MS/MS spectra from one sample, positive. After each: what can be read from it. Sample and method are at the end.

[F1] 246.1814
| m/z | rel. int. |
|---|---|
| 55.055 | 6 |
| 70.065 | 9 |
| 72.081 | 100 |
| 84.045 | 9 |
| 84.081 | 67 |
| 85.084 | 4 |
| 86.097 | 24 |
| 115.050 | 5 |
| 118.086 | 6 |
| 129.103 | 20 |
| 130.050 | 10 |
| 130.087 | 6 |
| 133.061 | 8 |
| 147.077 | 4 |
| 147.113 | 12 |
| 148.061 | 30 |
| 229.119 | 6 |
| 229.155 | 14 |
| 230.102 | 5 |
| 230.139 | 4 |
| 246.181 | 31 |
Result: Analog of Lysyl-Isoleucine (CCC(C)C(NC(=O)C(N)CCCCN)C(=O)O); mass difference -14.0157, -CH2. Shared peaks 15, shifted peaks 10. Ion C11H24N3O3+, neutral C11H23N3O3. Suggests one CH2 fewer (demethylated form or lower homolog). The formula is firmer than the structure. Eluted at 0.3 min.
Assigned peaks: m/z 55.055 C4H7+ | m/z 70.065 C4H8N+ | m/z 72.081 C4H10N+ | m/z 84.045 C4H6NO+ | m/z 84.081 C5H10N+ | m/z 86.097 C5H12N+ | m/z 118.086 C5H12NO2+ | m/z 129.103 C6H13N2O+ | m/z 130.050 C5H8NO3+ | m/z 130.087 C6H12NO2+ | m/z 133.061 C4H9N2O3+ | m/z 147.077 C5H11N2O3+ | m/z 147.113 C6H15N2O2+ | m/z 229.155 C11H21N2O3+ | m/z 246.181 C11H24N3O3+ (precursor)

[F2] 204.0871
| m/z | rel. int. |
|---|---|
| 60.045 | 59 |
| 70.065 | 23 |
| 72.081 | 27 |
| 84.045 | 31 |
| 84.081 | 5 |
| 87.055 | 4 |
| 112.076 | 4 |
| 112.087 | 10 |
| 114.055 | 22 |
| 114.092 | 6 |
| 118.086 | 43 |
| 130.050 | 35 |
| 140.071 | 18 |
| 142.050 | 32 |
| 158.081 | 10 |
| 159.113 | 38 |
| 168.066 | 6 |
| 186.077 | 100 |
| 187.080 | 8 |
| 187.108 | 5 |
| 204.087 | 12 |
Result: Composition C8H14NO5+; not identified further. Eluted at 0.3 min.
Assigned peaks: m/z 60.045 C2H6NO+ | m/z 70.065 C4H8N+ | m/z 72.081 C4H10N+ | m/z 84.045 C4H6NO+ | m/z 84.081 C5H10N+ | m/z 112.076 C6H10NO+ | m/z 114.055 C5H8NO2+ | m/z 114.092 C6H12NO+ | m/z 118.086 C5H12NO2+ | m/z 130.050 C5H8NO3+ | m/z 140.071 C7H10NO2+ | m/z 142.050 C6H8NO3+ | m/z 158.081 C7H12NO3+ | m/z 168.066 C8H10NO3+ | m/z 186.077 C8H12NO4+ | m/z 204.087 C8H14NO5+ (precursor)

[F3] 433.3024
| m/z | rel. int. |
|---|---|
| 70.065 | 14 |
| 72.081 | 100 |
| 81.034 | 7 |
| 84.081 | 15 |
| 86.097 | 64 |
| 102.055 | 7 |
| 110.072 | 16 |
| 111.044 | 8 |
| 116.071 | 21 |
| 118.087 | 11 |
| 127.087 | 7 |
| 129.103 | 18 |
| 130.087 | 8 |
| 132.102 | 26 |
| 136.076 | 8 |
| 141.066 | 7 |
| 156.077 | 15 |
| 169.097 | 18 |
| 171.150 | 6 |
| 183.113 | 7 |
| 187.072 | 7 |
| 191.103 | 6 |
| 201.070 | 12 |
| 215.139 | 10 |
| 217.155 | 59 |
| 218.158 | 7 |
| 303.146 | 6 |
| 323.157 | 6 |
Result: Composition C20H41N4O6+; not identified further. Likely class: Carboxylic acids and derivatives. Eluted at 0.5 min.
Assigned peaks: m/z 70.065 C4H8N+ | m/z 72.081 C4H10N+ | m/z 81.034 C5H5O+ | m/z 84.081 C5H10N+ | m/z 86.097 C5H12N+ | m/z 102.055 C4H8NO2+ | m/z 110.072 C5H8N3+ | m/z 111.044 C6H7O2+ | m/z 116.071 C5H10NO2+ | m/z 118.087 C5H12NO2+ | m/z 127.087 C6H11N2O+ | m/z 129.103 C6H13N2O+ | m/z 130.087 C6H12NO2+ | m/z 132.102 C6H14NO2+ | m/z 136.076 C8H10NO+ | m/z 141.066 C6H9N2O2+ | m/z 156.077 C6H10N3O2+ | m/z 169.097 C8H13N2O2+ | m/z 171.150 C9H19N2O+ | m/z 183.113 C9H15N2O2+ | m/z 187.072 C7H11N2O4+ | m/z 191.103 C7H15N2O4+ | m/z 201.070 C16H9+ | m/z 215.139 C10H19N2O3+ | m/z 217.155 C10H21N2O3+

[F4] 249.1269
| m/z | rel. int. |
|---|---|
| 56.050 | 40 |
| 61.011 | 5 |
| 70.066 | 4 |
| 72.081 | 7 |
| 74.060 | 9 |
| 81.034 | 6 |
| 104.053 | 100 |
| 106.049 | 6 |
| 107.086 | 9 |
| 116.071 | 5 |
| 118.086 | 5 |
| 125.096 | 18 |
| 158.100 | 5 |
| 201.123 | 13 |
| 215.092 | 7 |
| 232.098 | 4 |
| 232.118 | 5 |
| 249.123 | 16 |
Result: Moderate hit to met-val, CSCCC(N)C(=O)NC(C(=O)O)C(C)C; C10H20N2O3S as [M+H]+. The formula is firmer than the structure. Eluted at 0.7 min.
Assigned peaks: m/z 56.050 C3H6N+ | m/z 61.011 C2H5S+ | m/z 70.066 C4H8N+ | m/z 72.081 C4H10N+ | m/z 74.060 C3H8NO+ | m/z 104.053 C4H10NS+ | m/z 116.071 C5H10NO2+ | m/z 118.086 C5H12NO2+ | m/z 158.100 C8H16NS+ | m/z 201.123 C9H17N2O3+

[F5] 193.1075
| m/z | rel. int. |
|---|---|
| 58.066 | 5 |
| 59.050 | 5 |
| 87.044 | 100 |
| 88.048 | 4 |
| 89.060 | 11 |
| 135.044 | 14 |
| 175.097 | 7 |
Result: Ion C8H17O5+, likely [M+H]+ of C8H16O5; structure open. Eluted at 0.7 min.
Assigned peaks: m/z 59.050 C3H7O+ | m/z 87.044 C4H7O2+ | m/z 89.060 C4H9O2+ | m/z 175.097 C8H15O4+

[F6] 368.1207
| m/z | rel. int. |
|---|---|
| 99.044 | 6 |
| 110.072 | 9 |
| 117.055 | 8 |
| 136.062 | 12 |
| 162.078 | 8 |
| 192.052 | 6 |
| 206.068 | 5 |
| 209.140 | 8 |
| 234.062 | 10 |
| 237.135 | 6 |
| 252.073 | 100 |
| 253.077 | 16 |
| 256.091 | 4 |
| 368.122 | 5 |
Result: Ion C14H18N5O7+, likely [M+H]+ of C14H17N5O7; structure open. Likely class: Purine nucleosides. Eluted at 0.9 min.
Assigned peaks: m/z 99.044 C5H7O2+ | m/z 110.072 C5H8N3+ | m/z 117.055 C5H9O3+ | m/z 136.062 C5H6N5+ | m/z 162.078 C7H8N5+ | m/z 192.052 C7H6N5O2+ | m/z 206.068 C8H8N5O2+ | m/z 234.062 C9H8N5O3+ | m/z 237.135 C11H17N4O2+ | m/z 252.073 C9H10N5O4+ | m/z 368.122 C14H18N5O7+ (precursor)
Structure candidates for C14H17N5O7 [M+H]+, most likely first: O=C(O)CC(Nc1ncnc2c1ncn2C1CC(O)C(CO)O1)C(=O)O (in silico) 0.21 | not listed 0.79

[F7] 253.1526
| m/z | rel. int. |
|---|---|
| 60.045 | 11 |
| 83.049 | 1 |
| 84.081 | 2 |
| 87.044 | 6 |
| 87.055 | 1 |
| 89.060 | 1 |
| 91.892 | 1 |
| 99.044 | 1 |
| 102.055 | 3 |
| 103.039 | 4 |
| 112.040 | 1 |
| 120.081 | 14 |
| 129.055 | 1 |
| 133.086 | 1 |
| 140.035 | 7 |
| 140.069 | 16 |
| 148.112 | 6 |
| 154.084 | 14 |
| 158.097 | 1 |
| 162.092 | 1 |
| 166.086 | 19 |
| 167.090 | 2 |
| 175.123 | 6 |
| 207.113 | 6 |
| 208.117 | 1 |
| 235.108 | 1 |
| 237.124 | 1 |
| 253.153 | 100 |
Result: Ion C11H22N2NaO3+, likely [M+Na]+ of C11H22N2O3; structure open. Eluted at 0.9 min.
Assigned peaks: m/z 60.045 C2H6NO+ | m/z 83.049 C5H7O+ | m/z 84.081 C5H10N+ | m/z 87.044 C4H7O2+ | m/z 87.055 C3H7N2O+ | m/z 99.044 C5H7O2+ | m/z 102.055 C4H8NO2+ | m/z 103.039 C4H7O3+ | m/z 112.040 C5H6NO2+ | m/z 120.081 C8H10N+ | m/z 129.055 C6H9O3+ | m/z 140.069 C5H11NNaO2+ | m/z 148.112 C10H14N+ | m/z 154.084 C6H13NNaO2+ | m/z 158.097 C11H12N+ | m/z 162.092 C10H12NO+ | m/z 166.086 C9H12NO2+ | m/z 175.123 C11H15N2+ | m/z 253.153 C11H22N2NaO3+ (precursor)
Structure candidates for C11H22N2O3 [M+Na]+, most likely first: ValylIsoleucine, CCC(C)C(NC(=O)C(N)C(C)C)C(=O)O 0.05 | Valylleucine, CC(C)CC(NC(=O)C(N)C(C)C)C(=O)O 0.04 | H-Ile-Val-OH, CCC(C)C(N)C(=O)NC(C(=O)O)C(C)C 0.03 | Leucylvaline, CC(C)CC(N)C(=O)NC(C(=O)O)C(C)C 0.03 | not listed 0.85

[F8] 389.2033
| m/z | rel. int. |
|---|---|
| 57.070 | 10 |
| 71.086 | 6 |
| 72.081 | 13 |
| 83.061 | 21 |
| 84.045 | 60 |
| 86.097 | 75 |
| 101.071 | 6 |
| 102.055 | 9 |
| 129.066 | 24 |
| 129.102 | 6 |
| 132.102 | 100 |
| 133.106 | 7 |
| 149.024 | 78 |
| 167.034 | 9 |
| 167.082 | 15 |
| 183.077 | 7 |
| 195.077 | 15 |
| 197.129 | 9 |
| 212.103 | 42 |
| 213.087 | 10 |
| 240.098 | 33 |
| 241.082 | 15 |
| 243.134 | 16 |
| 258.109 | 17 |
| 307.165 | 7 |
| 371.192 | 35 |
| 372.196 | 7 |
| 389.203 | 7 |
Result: Ion C16H29N4O7+, likely [M+H]+ of C16H28N4O7; structure open. Eluted at 1.1 min.
Assigned peaks: m/z 57.070 C4H9+ | m/z 71.086 C5H11+ | m/z 72.081 C4H10N+ | m/z 83.061 C4H7N2+ | m/z 84.045 C4H6NO+ | m/z 86.097 C5H12N+ | m/z 101.071 C4H9N2O+ | m/z 102.055 C4H8NO2+ | m/z 129.066 C5H9N2O2+ | m/z 129.102 C6H13N2O+ | m/z 132.102 C6H14NO2+ | m/z 149.024 C8H5O3+ | m/z 167.034 C8H7O4+ | m/z 167.082 C8H11N2O2+ | m/z 183.077 C8H11N2O3+ | m/z 195.077 C9H11N2O3+ | m/z 197.129 C10H17N2O2+ | m/z 212.103 C9H14N3O3+ | m/z 213.087 C9H13N2O4+ | m/z 240.098 C10H14N3O4+ | m/z 241.082 C10H13N2O5+ | m/z 243.134 C11H19N2O4+ | m/z 258.109 C10H16N3O5+ | m/z 371.192 C16H27N4O6+ | m/z 389.203 C16H29N4O7+ (precursor)
Structure candidates for C16H28N4O7 [M+H]+, most likely first: Glu-Gln-Leu, CC(C)CC(NC(=O)C(CCC(N)=O)NC(=O)C(N)CCC(=O)O)C(=O)O 0.18 | Gln-Glu-Leu, CC(C)CC(NC(=O)C(CCC(=O)O)NC(=O)C(N)CCC(N)=O)C(=O)O 0.06 | Glu-Gln-Ile, CCC(C)C(NC(=O)C(CCC(N)=O)NC(=O)C(N)CCC(=O)O)C(=O)O 0.04 | not listed 0.72

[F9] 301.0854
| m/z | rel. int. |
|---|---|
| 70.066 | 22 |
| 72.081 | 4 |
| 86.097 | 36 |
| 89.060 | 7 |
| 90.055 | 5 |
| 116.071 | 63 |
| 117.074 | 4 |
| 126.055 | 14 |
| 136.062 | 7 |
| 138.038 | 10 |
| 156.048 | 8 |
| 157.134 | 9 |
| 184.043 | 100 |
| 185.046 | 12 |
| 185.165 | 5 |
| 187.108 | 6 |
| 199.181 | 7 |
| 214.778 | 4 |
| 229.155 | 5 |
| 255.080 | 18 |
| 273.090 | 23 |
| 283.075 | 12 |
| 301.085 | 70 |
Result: Ion C12H17N2O5S+, likely [M+H]+ of C12H16N2O5S; structure open. Eluted at 1.1 min.
Assigned peaks: m/z 70.066 C4H8N+ | m/z 72.081 C4H10N+ | m/z 86.097 C5H12N+ | m/z 89.060 C4H9O2+ | m/z 90.055 C3H8NO2+ | m/z 116.071 C5H10NO2+ | m/z 126.055 C6H8NO2+ | m/z 138.038 C7H8NS+ | m/z 156.048 C7H10NOS+ | m/z 184.043 C8H10NO2S+ | m/z 187.108 C8H15N2O3+ | m/z 255.080 C11H15N2O3S+ | m/z 273.090 C11H17N2O4S+ | m/z 283.075 C12H15N2O4S+ | m/z 301.085 C12H17N2O5S+ (precursor)

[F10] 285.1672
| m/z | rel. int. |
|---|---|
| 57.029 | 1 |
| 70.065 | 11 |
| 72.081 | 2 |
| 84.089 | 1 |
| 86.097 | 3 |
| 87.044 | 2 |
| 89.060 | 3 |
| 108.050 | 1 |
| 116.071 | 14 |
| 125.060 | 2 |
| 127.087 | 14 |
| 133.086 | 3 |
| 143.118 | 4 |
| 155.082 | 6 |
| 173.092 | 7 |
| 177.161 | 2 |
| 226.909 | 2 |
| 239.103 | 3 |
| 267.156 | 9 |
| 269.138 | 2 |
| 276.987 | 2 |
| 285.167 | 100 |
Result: Formula only (level 4): C11H20N6O3, [M+H]+. Eluted at 1.1 min.
Assigned peaks: m/z 70.065 C4H8N+ | m/z 72.081 C4H10N+ | m/z 86.097 C5H12N+ | m/z 87.044 C4H7O2+ | m/z 116.071 C5H10NO2+ | m/z 125.060 C7H9O2+ | m/z 127.087 C6H11N2O+ | m/z 143.118 C7H15N2O+ | m/z 155.082 C7H11N2O2+ | m/z 173.092 C7H13N2O3+ | m/z 267.156 C11H19N6O2+ | m/z 285.167 C11H21N6O3+ (precursor)

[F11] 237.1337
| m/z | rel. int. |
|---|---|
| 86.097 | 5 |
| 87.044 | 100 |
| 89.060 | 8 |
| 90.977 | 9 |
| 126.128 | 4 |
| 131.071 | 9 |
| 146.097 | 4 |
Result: Ion C10H21O6+, likely [M+H]+ of C10H20O6; structure open. Eluted at 1.4 min.
Assigned peaks: m/z 87.044 C4H7O2+ | m/z 89.060 C4H9O2+ | m/z 131.071 C6H11O3+

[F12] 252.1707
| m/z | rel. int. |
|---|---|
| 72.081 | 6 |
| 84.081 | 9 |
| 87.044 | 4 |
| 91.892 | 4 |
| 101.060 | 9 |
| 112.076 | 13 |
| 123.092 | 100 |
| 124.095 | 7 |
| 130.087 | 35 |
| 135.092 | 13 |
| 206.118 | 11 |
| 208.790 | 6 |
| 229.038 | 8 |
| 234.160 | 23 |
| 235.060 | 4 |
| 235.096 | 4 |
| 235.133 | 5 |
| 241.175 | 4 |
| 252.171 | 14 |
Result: Composition C13H22N3O2+; not identified further. Eluted at 1.6 min.
Assigned peaks: m/z 72.081 C4H10N+ | m/z 84.081 C5H10N+ | m/z 87.044 C4H7O2+ | m/z 101.060 C5H9O2+ | m/z 112.076 C6H10NO+ | m/z 123.092 C7H11N2+ | m/z 130.087 C6H12NO2+ | m/z 135.092 C8H11N2+ | m/z 206.118 C12H16NO2+ | m/z 234.160 C13H20N3O+ | m/z 252.171 C13H22N3O2+ (precursor)

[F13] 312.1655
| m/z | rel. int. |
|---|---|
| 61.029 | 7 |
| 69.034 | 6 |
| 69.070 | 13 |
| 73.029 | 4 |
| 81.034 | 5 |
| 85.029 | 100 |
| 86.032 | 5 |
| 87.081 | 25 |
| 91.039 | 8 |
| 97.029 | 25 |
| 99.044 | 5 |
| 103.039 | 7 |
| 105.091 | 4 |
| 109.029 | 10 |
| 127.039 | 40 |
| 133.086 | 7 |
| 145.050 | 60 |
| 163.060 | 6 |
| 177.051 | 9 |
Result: Ion C12H26NO8+, likely [M+NH4]+ of C12H22O8; structure open. Eluted at 1.8 min.
Assigned peaks: m/z 61.029 C2H5O2+ | m/z 69.034 C4H5O+ | m/z 69.070 C5H9+ | m/z 73.029 C3H5O2+ | m/z 81.034 C5H5O+ | m/z 85.029 C4H5O2+ | m/z 87.081 C5H11O+ | m/z 91.039 C3H7O3+ | m/z 97.029 C5H5O2+ | m/z 99.044 C5H7O2+ | m/z 103.039 C4H7O3+ | m/z 105.091 C5H13O2+ | m/z 109.029 C6H5O2+ | m/z 127.039 C6H7O3+ | m/z 133.086 C6H13O3+ | m/z 145.050 C6H9O4+ | m/z 163.060 C6H11O5+

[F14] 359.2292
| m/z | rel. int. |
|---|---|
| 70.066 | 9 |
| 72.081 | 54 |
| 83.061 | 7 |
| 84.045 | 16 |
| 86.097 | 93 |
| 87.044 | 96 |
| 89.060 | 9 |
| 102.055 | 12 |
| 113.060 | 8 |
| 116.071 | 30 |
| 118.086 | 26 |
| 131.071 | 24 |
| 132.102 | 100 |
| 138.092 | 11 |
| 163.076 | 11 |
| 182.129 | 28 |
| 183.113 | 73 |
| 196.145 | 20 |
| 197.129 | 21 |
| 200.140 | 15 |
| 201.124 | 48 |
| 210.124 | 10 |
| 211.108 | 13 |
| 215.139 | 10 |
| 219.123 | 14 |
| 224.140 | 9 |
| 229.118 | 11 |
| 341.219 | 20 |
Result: Ion C16H31N4O5+, likely [M+H]+ of C16H30N4O5; structure open. Eluted at 2.1 min.
Assigned peaks: m/z 70.066 C4H8N+ | m/z 72.081 C4H10N+ | m/z 83.061 C4H7N2+ | m/z 84.045 C4H6NO+ | m/z 86.097 C5H12N+ | m/z 87.044 C4H7O2+ | m/z 89.060 C4H9O2+ | m/z 102.055 C4H8NO2+ | m/z 113.060 C6H9O2+ | m/z 116.071 C5H10NO2+ | m/z 118.086 C5H12NO2+ | m/z 131.071 C6H11O3+ | m/z 132.102 C6H14NO2+ | m/z 138.092 C8H12NO+ | m/z 163.076 C10H11O2+ | m/z 182.129 C9H16N3O+ | m/z 183.113 C9H15N2O2+ | m/z 196.145 C10H18N3O+ | m/z 197.129 C10H17N2O2+ | m/z 200.140 C9H18N3O2+ | m/z 201.124 C9H17N2O3+ | m/z 210.124 C10H16N3O2+ | m/z 211.108 C10H15N2O3+ | m/z 215.139 C10H19N2O3+ | m/z 219.123 C10H19O5+ | m/z 224.140 C11H18N3O2+ | m/z 229.118 C10H17N2O4+ | m/z 341.219 C16H29N4O4+

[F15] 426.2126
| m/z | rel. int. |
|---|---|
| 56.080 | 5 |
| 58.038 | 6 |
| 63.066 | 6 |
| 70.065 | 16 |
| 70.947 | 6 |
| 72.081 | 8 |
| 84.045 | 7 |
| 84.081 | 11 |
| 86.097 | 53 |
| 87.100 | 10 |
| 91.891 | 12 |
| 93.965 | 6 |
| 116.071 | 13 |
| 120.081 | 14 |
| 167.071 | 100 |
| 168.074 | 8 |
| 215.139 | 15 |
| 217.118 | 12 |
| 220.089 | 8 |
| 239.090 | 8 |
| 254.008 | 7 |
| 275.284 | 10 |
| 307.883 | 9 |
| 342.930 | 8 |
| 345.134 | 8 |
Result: Composition C21H32NO8+; not identified further. Eluted at 2.2 min.
Assigned peaks: m/z 167.071 C9H11O3+ | m/z 345.134 C19H21O6+

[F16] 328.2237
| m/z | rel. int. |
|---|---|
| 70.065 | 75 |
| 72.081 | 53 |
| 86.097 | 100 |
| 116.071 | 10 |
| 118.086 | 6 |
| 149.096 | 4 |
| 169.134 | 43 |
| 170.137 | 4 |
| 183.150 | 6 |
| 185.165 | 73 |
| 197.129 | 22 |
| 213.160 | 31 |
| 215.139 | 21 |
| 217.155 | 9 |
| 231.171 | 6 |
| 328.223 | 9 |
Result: Ion C16H30N3O4+, likely [M+H]+ of C16H29N3O4; structure open. Eluted at 2.4 min.
Assigned peaks: m/z 70.065 C4H8N+ | m/z 72.081 C4H10N+ | m/z 86.097 C5H12N+ | m/z 116.071 C5H10NO2+ | m/z 118.086 C5H12NO2+ | m/z 149.096 C10H13O+ | m/z 169.134 C9H17N2O+ | m/z 183.150 C10H19N2O+ | m/z 185.165 C10H21N2O+ | m/z 197.129 C10H17N2O2+ | m/z 213.160 C11H21N2O2+ | m/z 215.139 C10H19N2O3+ | m/z 217.155 C10H21N2O3+ | m/z 231.171 C11H23N2O3+ | m/z 328.223 C16H30N3O4+ (precursor)
Structure candidates for C16H29N3O4 [M+H]+, most likely first: Ile-Val-Pro, CCC(C)C(N)C(=O)NC(C(=O)N1CCCC1C(=O)O)C(C)C 0.08 | Leu-Val-Pro, CC(C)CC(N)C(=O)NC(C(=O)N1CCCC1C(=O)O)C(C)C 0.05 | not listed 0.87

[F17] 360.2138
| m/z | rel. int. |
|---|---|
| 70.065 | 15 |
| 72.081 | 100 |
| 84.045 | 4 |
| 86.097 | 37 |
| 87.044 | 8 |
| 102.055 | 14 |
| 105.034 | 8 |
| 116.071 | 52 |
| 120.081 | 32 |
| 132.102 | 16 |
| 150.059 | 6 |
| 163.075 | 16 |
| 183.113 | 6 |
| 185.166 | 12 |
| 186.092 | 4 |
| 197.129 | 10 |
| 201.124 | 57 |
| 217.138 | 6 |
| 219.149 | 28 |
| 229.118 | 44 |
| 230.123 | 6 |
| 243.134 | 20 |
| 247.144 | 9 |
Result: Ion C16H30N3O6+, likely [M+H]+ of C16H29N3O6; structure open. Eluted at 2.4 min.
Assigned peaks: m/z 70.065 C4H8N+ | m/z 72.081 C4H10N+ | m/z 84.045 C4H6NO+ | m/z 86.097 C5H12N+ | m/z 87.044 C4H7O2+ | m/z 102.055 C4H8NO2+ | m/z 105.034 C7H5O+ | m/z 116.071 C5H10NO2+ | m/z 120.081 C8H10N+ | m/z 132.102 C6H14NO2+ | m/z 163.075 C10H11O2+ | m/z 183.113 C9H15N2O2+ | m/z 185.166 C10H21N2O+ | m/z 186.092 C12H12NO+ | m/z 197.129 C10H17N2O2+ | m/z 201.124 C9H17N2O3+ | m/z 219.149 C13H19N2O+ | m/z 229.118 C10H17N2O4+ | m/z 243.134 C11H19N2O4+ | m/z 247.144 C14H19N2O2+

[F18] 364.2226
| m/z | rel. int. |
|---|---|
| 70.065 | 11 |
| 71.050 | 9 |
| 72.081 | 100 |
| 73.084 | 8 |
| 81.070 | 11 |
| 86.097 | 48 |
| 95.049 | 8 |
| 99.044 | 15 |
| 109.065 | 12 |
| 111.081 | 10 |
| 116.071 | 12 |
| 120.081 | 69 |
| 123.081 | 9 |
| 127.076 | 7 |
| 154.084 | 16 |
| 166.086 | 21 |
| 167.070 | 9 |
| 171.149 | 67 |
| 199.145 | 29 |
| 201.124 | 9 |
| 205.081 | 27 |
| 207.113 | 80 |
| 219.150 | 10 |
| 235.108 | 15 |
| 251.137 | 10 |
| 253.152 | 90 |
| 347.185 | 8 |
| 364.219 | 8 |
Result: Ion C19H30N3O4+, likely [M+H]+ of C19H29N3O4; structure open. Eluted at 2.7 min.
Assigned peaks: m/z 70.065 C4H8N+ | m/z 71.050 C4H7O+ | m/z 72.081 C4H10N+ | m/z 81.070 C6H9+ | m/z 86.097 C5H12N+ | m/z 95.049 C6H7O+ | m/z 99.044 C5H7O2+ | m/z 109.065 C7H9O+ | m/z 111.081 C7H11O+ | m/z 116.071 C5H10NO2+ | m/z 120.081 C8H10N+ | m/z 123.081 C8H11O+ | m/z 127.076 C7H11O2+ | m/z 166.086 C9H12NO2+ | m/z 167.070 C9H11O3+ | m/z 171.149 C9H19N2O+ | m/z 199.145 C10H19N2O2+ | m/z 201.124 C9H17N2O3+ | m/z 207.113 C11H15N2O2+ | m/z 219.150 C13H19N2O+ | m/z 235.108 C12H15N2O3+
Structure candidates for C19H29N3O4 [M+H]+, most likely first: Val-Val-Phe, CC(C)C(N)C(=O)NC(C(=O)NC(Cc1ccccc1)C(=O)O)C(C)C 0.11 | not listed 0.89

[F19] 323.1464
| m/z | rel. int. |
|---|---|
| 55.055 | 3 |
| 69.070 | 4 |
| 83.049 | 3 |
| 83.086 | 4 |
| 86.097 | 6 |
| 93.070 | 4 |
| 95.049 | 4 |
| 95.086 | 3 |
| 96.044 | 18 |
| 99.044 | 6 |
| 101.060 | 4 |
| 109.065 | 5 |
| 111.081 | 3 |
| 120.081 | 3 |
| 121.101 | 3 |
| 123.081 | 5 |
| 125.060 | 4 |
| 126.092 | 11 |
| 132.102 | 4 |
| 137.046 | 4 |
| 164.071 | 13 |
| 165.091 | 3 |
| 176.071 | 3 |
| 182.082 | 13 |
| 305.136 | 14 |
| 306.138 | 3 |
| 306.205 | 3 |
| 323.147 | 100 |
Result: Formula only (level 4): C13H18N6O4, [M+H]+. Eluted at 2.8 min.
Assigned peaks: m/z 55.055 C4H7+ | m/z 69.070 C5H9+ | m/z 83.049 C5H7O+ | m/z 83.086 C6H11+ | m/z 86.097 C5H12N+ | m/z 93.070 C7H9+ | m/z 95.049 C6H7O+ | m/z 95.086 C7H11+ | m/z 96.044 C5H6NO+ | m/z 99.044 C5H7O2+ | m/z 101.060 C5H9O2+ | m/z 109.065 C7H9O+ | m/z 111.081 C7H11O+ | m/z 120.081 C8H10N+ | m/z 121.101 C9H13+ | m/z 123.081 C8H11O+ | m/z 125.060 C7H9O2+ | m/z 126.092 C7H12NO+ | m/z 132.102 C6H14NO2+ | m/z 137.046 C5H5N4O+ | m/z 164.071 C9H10NO2+ | m/z 176.071 C10H10NO2+ | m/z 182.082 C9H12NO3+ | m/z 305.136 C13H17N6O3+ | m/z 323.147 C13H19N6O4+ (precursor)

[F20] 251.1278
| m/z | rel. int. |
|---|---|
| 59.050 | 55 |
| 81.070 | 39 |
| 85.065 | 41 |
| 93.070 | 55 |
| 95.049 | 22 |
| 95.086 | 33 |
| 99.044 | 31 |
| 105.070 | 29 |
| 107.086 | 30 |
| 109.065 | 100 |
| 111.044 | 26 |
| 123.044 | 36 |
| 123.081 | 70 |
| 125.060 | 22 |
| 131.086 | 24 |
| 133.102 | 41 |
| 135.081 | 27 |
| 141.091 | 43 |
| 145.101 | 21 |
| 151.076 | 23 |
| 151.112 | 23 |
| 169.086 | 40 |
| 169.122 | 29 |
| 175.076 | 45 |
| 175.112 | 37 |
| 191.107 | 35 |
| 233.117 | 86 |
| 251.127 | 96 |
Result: Composition C14H19O4+; not identified further. Eluted at 2.9 min.
Assigned peaks: m/z 59.050 C3H7O+ | m/z 81.070 C6H9+ | m/z 85.065 C5H9O+ | m/z 93.070 C7H9+ | m/z 95.049 C6H7O+ | m/z 95.086 C7H11+ | m/z 99.044 C5H7O2+ | m/z 105.070 C8H9+ | m/z 107.086 C8H11+ | m/z 109.065 C7H9O+ | m/z 111.044 C6H7O2+ | m/z 123.044 C7H7O2+ | m/z 123.081 C8H11O+ | m/z 125.060 C7H9O2+ | m/z 131.086 C10H11+ | m/z 133.102 C10H13+ | m/z 135.081 C9H11O+ | m/z 141.091 C8H13O2+ | m/z 145.101 C11H13+ | m/z 151.076 C9H11O2+ | m/z 151.112 C10H15O+ | m/z 169.086 C9H13O3+ | m/z 169.122 C10H17O2+ | m/z 175.076 C11H11O2+ | m/z 175.112 C12H15O+ | m/z 191.107 C12H15O2+ | m/z 233.117 C14H17O3+ | m/z 251.127 C14H19O4+ (precursor)

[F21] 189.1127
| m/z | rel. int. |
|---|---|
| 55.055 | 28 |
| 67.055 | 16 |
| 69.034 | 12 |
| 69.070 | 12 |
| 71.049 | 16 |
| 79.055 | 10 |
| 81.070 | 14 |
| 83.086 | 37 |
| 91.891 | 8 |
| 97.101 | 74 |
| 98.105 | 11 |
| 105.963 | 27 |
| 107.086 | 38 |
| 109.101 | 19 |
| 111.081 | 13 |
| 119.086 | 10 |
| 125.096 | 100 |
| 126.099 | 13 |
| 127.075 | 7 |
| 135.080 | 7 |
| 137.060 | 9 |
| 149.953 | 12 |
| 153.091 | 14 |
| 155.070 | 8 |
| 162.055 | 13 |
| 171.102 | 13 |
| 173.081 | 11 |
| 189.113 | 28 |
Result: Composition C9H17O4+; not identified further. Likely class: Fatty Acyls. Eluted at 3.1 min.
Assigned peaks: m/z 55.055 C4H7+ | m/z 67.055 C5H7+ | m/z 69.034 C4H5O+ | m/z 69.070 C5H9+ | m/z 71.049 C4H7O+ | m/z 79.055 C6H7+ | m/z 81.070 C6H9+ | m/z 83.086 C6H11+ | m/z 97.101 C7H13+ | m/z 107.086 C8H11+ | m/z 109.101 C8H13+ | m/z 111.081 C7H11O+ | m/z 125.096 C8H13O+ | m/z 127.075 C7H11O2+ | m/z 135.080 C9H11O+ | m/z 137.060 C8H9O2+ | m/z 153.091 C9H13O2+ | m/z 155.070 C8H11O3+ | m/z 171.102 C9H15O3+ | m/z 173.081 C8H13O4+ | m/z 189.113 C9H17O4+ (precursor)

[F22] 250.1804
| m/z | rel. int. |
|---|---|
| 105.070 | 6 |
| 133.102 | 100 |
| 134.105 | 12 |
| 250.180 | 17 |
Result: Composition C15H24NO2+; not identified further. Eluted at 3.1 min.
Assigned peaks: m/z 105.070 C8H9+ | m/z 133.102 C10H13+ | m/z 250.180 C15H24NO2+ (precursor)

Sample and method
Sample origin: Homo sapiens
Instrument: Q Exactive
Study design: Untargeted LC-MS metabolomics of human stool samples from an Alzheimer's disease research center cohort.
Material: stool
Dataset: U19 Stanford ADRC Samples
Tags: metabolomics, stool samples
Accession: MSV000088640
